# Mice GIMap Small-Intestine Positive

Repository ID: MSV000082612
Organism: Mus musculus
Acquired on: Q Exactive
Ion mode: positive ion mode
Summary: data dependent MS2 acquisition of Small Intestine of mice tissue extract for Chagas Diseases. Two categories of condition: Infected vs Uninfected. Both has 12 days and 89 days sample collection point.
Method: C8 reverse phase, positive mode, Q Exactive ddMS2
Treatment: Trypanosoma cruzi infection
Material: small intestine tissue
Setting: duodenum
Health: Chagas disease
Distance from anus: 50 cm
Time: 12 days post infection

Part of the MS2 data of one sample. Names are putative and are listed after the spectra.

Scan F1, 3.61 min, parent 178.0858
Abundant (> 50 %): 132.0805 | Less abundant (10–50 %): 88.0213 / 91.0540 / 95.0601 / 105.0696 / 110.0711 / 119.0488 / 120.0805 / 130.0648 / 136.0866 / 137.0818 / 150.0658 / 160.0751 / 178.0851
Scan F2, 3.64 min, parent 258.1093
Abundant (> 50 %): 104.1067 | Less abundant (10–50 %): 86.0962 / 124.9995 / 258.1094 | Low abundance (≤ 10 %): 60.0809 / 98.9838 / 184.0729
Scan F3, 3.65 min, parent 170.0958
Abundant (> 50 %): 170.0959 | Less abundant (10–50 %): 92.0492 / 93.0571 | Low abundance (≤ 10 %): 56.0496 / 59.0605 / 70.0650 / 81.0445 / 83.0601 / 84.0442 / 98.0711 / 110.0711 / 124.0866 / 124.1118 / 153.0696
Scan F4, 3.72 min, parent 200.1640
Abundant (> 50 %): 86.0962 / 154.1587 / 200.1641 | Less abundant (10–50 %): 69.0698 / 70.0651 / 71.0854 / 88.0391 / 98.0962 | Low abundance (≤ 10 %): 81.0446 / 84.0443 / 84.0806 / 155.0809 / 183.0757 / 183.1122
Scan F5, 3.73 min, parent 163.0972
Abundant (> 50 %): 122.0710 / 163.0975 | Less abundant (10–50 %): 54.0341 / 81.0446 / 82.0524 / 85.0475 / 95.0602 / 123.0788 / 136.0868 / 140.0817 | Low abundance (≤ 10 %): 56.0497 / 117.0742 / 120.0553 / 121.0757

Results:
F1 (178.0858): The ion is C10H12NO2+.
Assigned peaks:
  178.0851: precursor
  160.0751: C10H10NO+ loss of H2O
  132.0805: C9H10N+ loss of CH2O2
  130.0648: C9H8N+ loss of CH4O2
  120.0805: C8H10N+ loss of C2H2O2
  119.0488: C8H7O+ loss of C2H5NO
  105.0696: C8H9+ loss of C2H3NO2
  91.0540: C7H7+ loss of C3H5NO2
F2 (258.1093): The ion is C8H21NO6P+. Class: Glycerophospholipids.
Assigned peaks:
  258.1094: precursor
  184.0729: C5H15NO4P+ loss of C3H6O2
  124.9995: C2H6O4P+
  104.1067: C5H14NO+
  86.0962: C5H12N+
  60.0809: C3H10N+
F3 (170.0958): The ion is C12H12N+. Class: Benzene and substituted derivatives.
Assigned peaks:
  170.0959: precursor
  153.0696: C12H9+ loss of NH3
  93.0571: C6H7N+•
  92.0492: C6H6N+ loss of C6H6
  70.0650: C4H8N+
  56.0496: C3H6N+
F4 (200.1640): The ion is C11H22NO2+. Class: Carboxylic acids and derivatives.
Assigned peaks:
  200.1641: precursor
  154.1587: C10H20N+ loss of CH2O2
  98.0962: C6H12N+
  88.0391: C3H6NO2+
  86.0962: C5H12N+
  84.0806: C5H10N+
  84.0443: C4H6NO+
  71.0854: C5H11+
  70.0651: C4H8N+
  69.0698: C5H9+
F5 (163.0972): The ion is C8H11N4+.
Assigned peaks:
  163.0975: precursor
  136.0868: C7H10N3+ loss of HCN
  123.0788: C6H9N3+•
  122.0710: C6H8N3+ loss of C2H3N
  121.0757: C7H9N2+ loss of CH2N2
  120.0553: C6H6N3+ loss of C2H5N
  95.0602: C5H7N2+ loss of C3H4N2
  81.0446: C4H5N2+ loss of C4H6N2
  56.0497: C3H6N+
  54.0341: C3H4N+
